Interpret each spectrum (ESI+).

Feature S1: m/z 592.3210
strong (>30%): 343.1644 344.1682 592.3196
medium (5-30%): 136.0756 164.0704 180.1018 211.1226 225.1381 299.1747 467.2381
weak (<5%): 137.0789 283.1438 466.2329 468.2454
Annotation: No annotation. tR 297 s.

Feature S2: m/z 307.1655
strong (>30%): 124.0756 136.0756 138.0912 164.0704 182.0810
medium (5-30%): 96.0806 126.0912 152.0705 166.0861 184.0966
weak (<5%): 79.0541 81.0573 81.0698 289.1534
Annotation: Ion formula probably C16H23N2O4+. tR 263 s.

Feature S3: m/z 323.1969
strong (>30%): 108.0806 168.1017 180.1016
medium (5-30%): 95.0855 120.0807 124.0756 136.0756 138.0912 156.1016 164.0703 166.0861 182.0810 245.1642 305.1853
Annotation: Ion formula probably C17H27N2O4+. tR 274 s.

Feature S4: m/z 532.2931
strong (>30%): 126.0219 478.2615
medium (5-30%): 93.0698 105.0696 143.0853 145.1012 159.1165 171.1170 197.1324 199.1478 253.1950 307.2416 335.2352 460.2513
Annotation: Likely formula C26H45NO8S ([M+H]+, ion C26H46NO8S+). tR 304 s.
Possible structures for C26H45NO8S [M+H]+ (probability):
CC(CCC(=O)NCCS(=O)(=O)O)C1CCC2C3C(O)CC4C(O)C(O)CCC4(C)C3CC(O)C12C (0.09)
CC(CCC(=O)NCCS(=O)(=O)O)C1CCC2(O)C3C(O)CC4CC(O)CC(O)C4(C)C3CCC12C (0.05)
CC(CC(O)C(=O)NCCS(=O)(=O)O)C1CC(O)C2C3C(O)CC4CC(O)CCC4(C)C3CCC12C (0.05)
CC(CCC(=O)NCCS(=O)(=O)O)C1CCC2C3C(O)C(O)C4CC(O)CCC4(C)C3CC(O)C12C (in silico) (0.03)
other (0.78)

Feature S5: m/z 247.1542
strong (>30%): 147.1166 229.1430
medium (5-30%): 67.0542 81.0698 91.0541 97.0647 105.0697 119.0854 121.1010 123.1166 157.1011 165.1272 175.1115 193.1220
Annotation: Likely formula C12H22O5 ([M+H]+, ion C12H23O5+). tR 272 s.
Possible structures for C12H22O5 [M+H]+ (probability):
3-hydroxydodecanedioic acid, O=C(O)CCCCCCCCC(O)CC(=O)O (0.43)
6-hydroxydodecanedioic acid, O=C(O)CCCCCC(O)CCCCC(=O)O (0.08)
5-hydroxydodecanedioic acid, O=C(O)CCCCCCC(O)CCCC(=O)O (0.05)
other (0.44)

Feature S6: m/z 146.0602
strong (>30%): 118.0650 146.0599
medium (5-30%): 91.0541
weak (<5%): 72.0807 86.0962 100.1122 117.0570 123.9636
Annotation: The ion is C9H8NO+. tR 271 s.

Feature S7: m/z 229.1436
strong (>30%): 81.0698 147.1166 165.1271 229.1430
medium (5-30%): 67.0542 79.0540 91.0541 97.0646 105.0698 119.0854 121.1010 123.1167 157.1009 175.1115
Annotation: FA 12:2;O2, C12H20O4, [M+H]+ (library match). Co-elutes with S5, which gives this ion as a fragment: possibly formed in the source. tR 271 s.

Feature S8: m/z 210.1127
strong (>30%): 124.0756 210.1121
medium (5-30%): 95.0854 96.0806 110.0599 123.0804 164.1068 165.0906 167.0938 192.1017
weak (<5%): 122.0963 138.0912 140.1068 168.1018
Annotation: Likely formula C11H15NO3 ([M+H]+, ion C11H16NO3+). tR 270 s.

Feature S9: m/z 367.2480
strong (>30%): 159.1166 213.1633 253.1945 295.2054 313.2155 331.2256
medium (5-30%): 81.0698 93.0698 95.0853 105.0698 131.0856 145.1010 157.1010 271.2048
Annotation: The ion is C21H35O5+. tR 273 s.

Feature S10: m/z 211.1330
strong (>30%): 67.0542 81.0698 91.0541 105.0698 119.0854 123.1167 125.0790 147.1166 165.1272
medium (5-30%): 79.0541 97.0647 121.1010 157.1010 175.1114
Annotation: The ion is C12H19O3+. May be an in-source fragment. tR 272 s.

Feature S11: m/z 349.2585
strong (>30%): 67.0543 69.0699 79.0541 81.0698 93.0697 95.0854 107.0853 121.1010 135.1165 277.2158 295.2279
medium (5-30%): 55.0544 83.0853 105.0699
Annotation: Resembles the [M+H]+ spectrum of FA 18:1;O2 (m/z 315.2530); the precursor differs by +H2O2. That gives C18H36O6 ([M+H]+). The formula is firmer than the structure. tR 279 s.

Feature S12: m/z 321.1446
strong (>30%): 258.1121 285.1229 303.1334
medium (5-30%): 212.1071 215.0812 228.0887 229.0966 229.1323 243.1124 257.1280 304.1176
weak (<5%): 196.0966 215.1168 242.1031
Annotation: Ion formula probably C16H21N2O5+. tR 266 s.

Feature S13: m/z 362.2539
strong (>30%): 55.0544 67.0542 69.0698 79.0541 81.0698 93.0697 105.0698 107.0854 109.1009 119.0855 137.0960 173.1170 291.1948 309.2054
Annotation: The ion is C18H36NO6+. tR 278 s.

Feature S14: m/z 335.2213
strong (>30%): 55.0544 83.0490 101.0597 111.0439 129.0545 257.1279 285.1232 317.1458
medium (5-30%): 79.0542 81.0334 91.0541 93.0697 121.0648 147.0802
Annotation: The ion is C20H31O4+. tR 304 s.
Possible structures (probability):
PGI2, CCCCCC(O)C=CC1C(O)CC2OC(=CCCCC(=O)O)CC21 as [M+H-H2O]+ (0.25)
6-keto-PGF1a, CCCCCC(O)C=CC1C(O)CC(O)C1CC(=O)CCCCC(=O)O as [M+H-2H2O]+ (0.08)
other (0.67)

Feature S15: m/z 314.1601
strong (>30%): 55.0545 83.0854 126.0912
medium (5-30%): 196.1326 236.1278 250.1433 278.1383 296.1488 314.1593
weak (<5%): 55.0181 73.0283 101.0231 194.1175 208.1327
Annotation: The ion is C15H24NO6+. tR 273 s.

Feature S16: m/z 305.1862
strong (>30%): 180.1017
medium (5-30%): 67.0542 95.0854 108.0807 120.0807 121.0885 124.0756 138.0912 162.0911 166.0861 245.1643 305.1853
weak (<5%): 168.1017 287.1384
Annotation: The ion is C17H25N2O3+. tR 274 s.

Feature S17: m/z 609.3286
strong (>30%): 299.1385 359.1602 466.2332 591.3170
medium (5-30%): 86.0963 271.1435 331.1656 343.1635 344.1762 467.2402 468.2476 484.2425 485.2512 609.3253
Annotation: Likely formula C33H44N4O7 ([M+H]+, ion C33H45N4O7+). tR 282 s.

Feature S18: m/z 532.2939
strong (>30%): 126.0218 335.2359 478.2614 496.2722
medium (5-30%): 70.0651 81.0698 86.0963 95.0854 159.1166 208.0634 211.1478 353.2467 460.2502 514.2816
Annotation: Likely formula C26H45NO8S ([M+H]+, ion C26H46NO8S+). tR 276 s.
Possible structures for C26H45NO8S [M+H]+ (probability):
CC(CCC(=O)NCCS(=O)(=O)O)C1CCC2C3C(O)CC4C(O)C(O)CCC4(C)C3CC(O)C12C (0.09)
CC(CCC(=O)NCCS(=O)(=O)O)C1CCC2(O)C3C(O)CC4CC(O)CC(O)C4(C)C3CCC12C (0.05)
CC(CC(O)C(=O)NCCS(=O)(=O)O)C1CC(O)C2C3C(O)CC4CC(O)CCC4(C)C3CCC12C (0.05)
CC(CCC(=O)NCCS(=O)(=O)O)C1CCC2C3C(O)C(O)C4CC(O)CCC4(C)C3CC(O)C12C (in silico) (0.03)
other (0.78)

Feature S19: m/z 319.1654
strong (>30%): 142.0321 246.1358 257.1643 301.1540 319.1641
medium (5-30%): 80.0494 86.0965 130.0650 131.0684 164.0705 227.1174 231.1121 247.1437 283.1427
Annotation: Likely formula C17H22N2O4 ([M+H]+, ion C17H23N2O4+). tR 262 s.
Possible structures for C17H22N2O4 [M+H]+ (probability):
CCc1c(Cc2[nH]c(C(=O)O)c(C)c2CC)[nH]c(C(=O)O)c1C (0.23)
Cc1[nH]c(C(=O)O)c(C)c1CCCc1c(C)[nH]c(C(=O)O)c1C (0.04)
CN1C(=O)COCC1C(O)c1ccc(NC(=O)C2CCC2)cc1 (0.03)
other (0.70)

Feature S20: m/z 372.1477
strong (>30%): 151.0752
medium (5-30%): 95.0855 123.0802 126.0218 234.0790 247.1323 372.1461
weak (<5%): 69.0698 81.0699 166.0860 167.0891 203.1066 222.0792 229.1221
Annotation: Likely formula C17H25NO6S ([M+H]+, ion C17H26NO6S+). tR 270 s.
Possible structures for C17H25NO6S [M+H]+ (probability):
Cc1c(O)cc2c(c1C)OC(C)(CCC(=O)NCCS(=O)(=O)O)CC2 (in silico) (0.20)
other (0.80)

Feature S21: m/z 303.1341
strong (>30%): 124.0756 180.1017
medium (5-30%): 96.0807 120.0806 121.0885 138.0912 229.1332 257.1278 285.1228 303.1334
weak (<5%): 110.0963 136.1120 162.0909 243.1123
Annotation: The ion is C16H19N2O4+. tR 286 s.

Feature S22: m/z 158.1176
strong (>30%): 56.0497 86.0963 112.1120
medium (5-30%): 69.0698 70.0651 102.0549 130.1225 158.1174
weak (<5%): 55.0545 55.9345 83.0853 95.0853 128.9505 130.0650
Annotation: Likely formula C8H15NO2 ([M+H]+, ion C8H16NO2+). tR 307 s.
Possible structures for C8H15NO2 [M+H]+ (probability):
2-(ethenylamino)-4-methylpentanoic acid, C=CNC(CC(C)C)C(=O)O (0.13)
2-methyl-4-(2-methylpropyl)-1,3-oxazolidin-5-one, CC(C)CC1NC(C)OC1=O (0.04)
other (0.83)

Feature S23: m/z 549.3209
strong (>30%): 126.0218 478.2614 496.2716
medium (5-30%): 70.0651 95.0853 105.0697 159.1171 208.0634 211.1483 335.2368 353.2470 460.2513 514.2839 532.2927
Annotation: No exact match. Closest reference: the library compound, CC(CCC(=O)O)C1CCC2C3C(O)CC4CC(NCCS(=O)(=O)O)CCC4(C)C3CC(O)C12C ([M+NH4]+ 533.3255), shifted by +15.9949 (+O). Formula C26H45NO8S, [M+NH4]+. The link is tentative. tR 277 s.

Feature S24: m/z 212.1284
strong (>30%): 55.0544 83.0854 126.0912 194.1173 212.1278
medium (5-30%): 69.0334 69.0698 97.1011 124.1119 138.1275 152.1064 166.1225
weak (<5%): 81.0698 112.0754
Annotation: The ion is C11H18NO3+. tR 285 s.

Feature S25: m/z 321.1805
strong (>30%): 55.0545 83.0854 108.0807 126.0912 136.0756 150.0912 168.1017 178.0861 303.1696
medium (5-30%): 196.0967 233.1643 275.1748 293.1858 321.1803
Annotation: Likely formula C17H24N2O4 ([M+H]+, ion C17H25N2O4+). tR 289 s.

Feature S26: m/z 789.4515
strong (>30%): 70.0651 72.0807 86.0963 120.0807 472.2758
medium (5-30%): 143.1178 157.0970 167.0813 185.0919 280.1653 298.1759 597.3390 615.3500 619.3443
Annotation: Likely formula C38H60N8O10 ([M+H]+, ion C38H61N8O10+). Class: Polypeptides. tR 276 s.

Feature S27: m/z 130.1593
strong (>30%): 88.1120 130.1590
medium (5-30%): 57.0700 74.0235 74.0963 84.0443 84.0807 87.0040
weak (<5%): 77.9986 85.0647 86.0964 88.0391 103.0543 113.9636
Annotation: The ion is C8H20N+. tR 281 s.

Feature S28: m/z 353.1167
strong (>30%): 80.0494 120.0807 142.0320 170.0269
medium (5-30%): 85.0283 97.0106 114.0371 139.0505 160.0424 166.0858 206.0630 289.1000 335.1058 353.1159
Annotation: The ion is C16H21N2O5S+. tR 263 s.
Possible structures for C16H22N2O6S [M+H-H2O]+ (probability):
O=C(O)CCC(O)NC(CS)C(=O)NC(Cc1ccccc1)C(=O)O (in silico) (0.13)
other (0.87)

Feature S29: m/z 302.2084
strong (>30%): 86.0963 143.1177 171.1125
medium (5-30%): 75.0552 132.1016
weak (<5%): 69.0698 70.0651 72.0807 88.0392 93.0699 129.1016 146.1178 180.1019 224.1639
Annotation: Likely formula C14H27N3O4 ([M+H]+, ion C14H28N3O4+). tR 263 s.
Possible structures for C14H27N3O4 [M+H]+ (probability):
Gly-Ile-Ile, CCC(C)C(NC(=O)C(NC(=O)CN)C(C)CC)C(=O)O (0.17)
Gly-Leu-Ile, CCC(C)C(NC(=O)C(CC(C)C)NC(=O)CN)C(=O)O (0.05)
Gly-Ile-Leu, CCC(C)C(NC(=O)CN)C(=O)NC(CC(C)C)C(=O)O (0.04)
other (0.74)

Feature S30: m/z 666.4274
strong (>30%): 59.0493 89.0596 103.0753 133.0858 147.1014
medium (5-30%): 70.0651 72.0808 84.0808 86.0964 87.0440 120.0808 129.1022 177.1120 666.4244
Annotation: The ion is C29H64NO15+. tR 284 s.

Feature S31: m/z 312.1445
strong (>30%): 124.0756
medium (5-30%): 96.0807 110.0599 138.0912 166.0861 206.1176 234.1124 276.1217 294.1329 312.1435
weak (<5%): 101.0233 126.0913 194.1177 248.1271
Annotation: The ion is C15H22NO6+. tR 264 s.

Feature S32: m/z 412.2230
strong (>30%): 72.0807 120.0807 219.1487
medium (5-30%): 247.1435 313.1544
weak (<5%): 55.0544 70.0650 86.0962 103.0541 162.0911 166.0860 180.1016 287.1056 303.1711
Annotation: Likely formula C23H29N3O4 ([M+H]+, ion C23H30N3O4+). tR 268 s.
Possible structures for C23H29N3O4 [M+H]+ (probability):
Val-Phe-Phe, CC(C)C(N)C(=O)NC(Cc1ccccc1)C(=O)NC(Cc1ccccc1)C(=O)O (0.30)
Phe-Val-Phe, CC(C)C(NC(=O)C(N)Cc1ccccc1)C(=O)NC(Cc1ccccc1)C(=O)O (0.04)
other (0.66)

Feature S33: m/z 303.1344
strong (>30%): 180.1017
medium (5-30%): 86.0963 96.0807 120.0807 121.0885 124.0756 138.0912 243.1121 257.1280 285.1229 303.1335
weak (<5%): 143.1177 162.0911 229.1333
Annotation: The ion is C16H19N2O4+. tR 264 s.

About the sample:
Sample origin: Mus musculus
MS platform: Q Exactive
Study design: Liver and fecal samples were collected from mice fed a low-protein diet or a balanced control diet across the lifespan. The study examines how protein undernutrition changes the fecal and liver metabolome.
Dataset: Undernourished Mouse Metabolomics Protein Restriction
